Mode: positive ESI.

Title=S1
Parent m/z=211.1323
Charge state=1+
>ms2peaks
81.0700 / 4
93.0699 / 6 "C7H9+"
95.0492 / 7 "C6H7O+"
95.0855 / 5 "C7H11+"
97.0648 / 4 "C6H9O+"
99.0441 / 24 "C5H7O2+"
105.0699 / 9 "C8H9+"
107.0854 / 4
109.0648 / 7 "C7H9O+"
111.0804 / 3
121.0647 / 4
123.0805 / 5
125.0598 / 9 "C7H9O2+ loss of C5H10O"
133.0648 / 14 "C9H9O+ loss of C3H10O2"
133.1012 / 6 "C10H13+ loss of C2H6O3"
135.0804 / 6
137.0597 / 100 "C8H9O2+ loss of C4H10O"
147.1167 / 4
151.1119 / 6 "C10H15O+ loss of C2H4O2"
152.1068 / 3
153.0911 / 5 "C9H13O2+ loss of C3H6O"
163.0754 / 10 "C10H11O2+ loss of C2H8O"
165.1276 / 6 "C11H17O+ loss of CH2O2"
169.1221 / 5 "C10H17O2+ loss of C2H2O"
175.1116 / 4 "C12H15O+ loss of 2 H2O"
193.0858 / 5
193.1223 / 9 "C12H17O2+ loss of H2O"
211.1307 / 5 "C12H19O3+ (precursor)"
Call: Composition C12H19O3+; not identified further. RT 2.3 min.

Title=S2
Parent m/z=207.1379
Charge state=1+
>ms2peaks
81.0701 / 5 "C6H9+"
85.0649 / 9 "C5H9O+"
91.0542 / 5 "C7H7+"
93.0699 / 10 "C7H9+"
95.0492 / 5 "C6H7O+"
95.0855 / 98 "C7H11+"
105.0699 / 12 "C8H9+"
107.0855 / 19 "C8H11+"
109.0648 / 5 "C7H9O+ loss of C6H10O"
113.0597 / 5 "C6H9O2+ loss of C7H10"
119.0855 / 25 "C9H11+ loss of C4H8O2"
121.1011 / 16 "C9H13+ loss of C4H6O2"
123.0804 / 64
123.1166 / 7 "C9H15+ loss of C4H4O2"
131.0854 / 6 "C10H11+ loss of C3H8O2"
133.1011 / 7 "C10H13+ loss of C3H6O2"
135.1168 / 6 "C10H15+ loss of C3H4O2"
137.0961 / 8 "C9H13O+ loss of C4H6O"
147.0804 / 9 "C10H11O+ loss of C3H8O"
147.1168 / 18 "C11H15+ loss of C2H4O2"
149.0961 / 80 "C10H13O+ loss of C3H6O"
151.1481 / 4 "C11H19+ loss of C2O2"
161.0962 / 7 "C11H13O+ loss of C2H6O"
161.1325 / 24 "C12H17+ loss of CH2O2"
165.1274 / 17 "C11H17O+ loss of C2H2O"
171.1169 / 7 "C13H15+ loss of 2 H2O"
189.1274 / 30 "C13H17O+ loss of H2O"
207.1380 / 100 "C13H19O2+ (precursor)"
Call: Composition C13H19O2+; not identified further. RT 2.3 min.

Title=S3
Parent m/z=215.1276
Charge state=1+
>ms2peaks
81.0702 / 6 "C6H9+"
93.0698 / 3
95.0855 / 100 "C7H11+"
97.0643 / 3
101.0595 / 5 "C5H9O2+"
109.0648 / 3
111.0803 / 5 "C7H11O+"
119.0852 / 3
123.0806 / 9
133.1008 / 4 "C10H13+ loss of CH6O4"
137.0961 / 4 "C9H13O+ loss of C2H6O3"
139.0749 / 3
151.1119 / 11 "C10H15O+ loss of CH2O2 + H2O"
155.1062 / 4 "C9H15O2+ loss of C2H4O2"
179.1066 / 9 "C11H15O2+ loss of 2 H2O"
197.1170 / 8 "C11H17O3+ loss of H2O"
200.1023 / 6
215.1261 / 44 "C11H19O4+ (precursor)"
Call: Composition C11H19O4+; not identified further. RT 2.4 min.

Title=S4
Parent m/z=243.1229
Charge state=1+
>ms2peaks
79.0544 / 11 "C6H7+"
81.0700 / 19 "C6H9+"
95.0855 / 33 "C7H11+"
105.0699 / 18 "C8H9+"
123.0804 / 100
133.0647 / 4
141.0909 / 12 "C8H13O2+"
151.0753 / 30 "C9H11O2+ loss of C3H8O3"
169.0859 / 8 "C9H13O3+ loss of C3H6O2"
187.0964 / 13 "C9H15O4+ loss of C3H4O"
243.1226 / 17 "C12H19O5+ (precursor)"
Call: Composition C12H19O5+; not identified further. RT 2.4 min.

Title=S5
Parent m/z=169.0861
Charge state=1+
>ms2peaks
79.0544 / 22 "C6H7+ loss of C3H6O3"
81.0701 / 29 "C6H9+ loss of C3H4O3"
93.0699 / 4 "C7H9+ loss of C2H4O3"
95.0492 / 7 "C6H7O+ loss of C3H6O2"
95.0855 / 72 "C7H11+ loss of C2H2O3"
97.0648 / 24 "C6H9O+ loss of C3H4O2"
99.0440 / 8 "C5H7O2+ loss of C4H6O"
105.0700 / 20 "C8H9+ loss of CH2O2 + H2O"
109.0284 / 4 "C6H5O2+ loss of C3H8O"
109.0648 / 20 "C7H9O+ loss of C2H4O2"
111.0440 / 6 "C6H7O2+ loss of C3H6O"
111.0805 / 4 "C7H11O+ loss of C2H2O2"
113.0597 / 10
123.0804 / 100
125.0597 / 45 "C7H9O2+ loss of C2H4O"
133.0650 / 4 "C9H9O+ loss of 2 H2O"
141.0546 / 16
141.0912 / 7 "C8H13O2+ loss of CO"
143.0703 / 9
151.0754 / 37 "C9H11O2+ loss of H2O"
169.0861 / 72 "C9H13O3+ (precursor)"
Call: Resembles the [M+H]+ spectrum of Terrein (CCCC1CC(=O)C(=O)C1=O, m/z 155.0703); the precursor differs by +CH2. (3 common, 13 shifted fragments) Formula C9H12O3, [M+H]+. Reads as one more CH2 (methylated form or homolog). The link is tentative. RT 2.4 min.

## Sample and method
Source given for the study: Homo sapiens
Instrument: Q Exactive
Study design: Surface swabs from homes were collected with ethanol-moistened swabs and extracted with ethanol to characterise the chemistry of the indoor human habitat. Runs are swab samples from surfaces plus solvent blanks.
This injection: material: surface swab; setting: house; extract: ethanol
Title: Homechem LCMS data
Tags: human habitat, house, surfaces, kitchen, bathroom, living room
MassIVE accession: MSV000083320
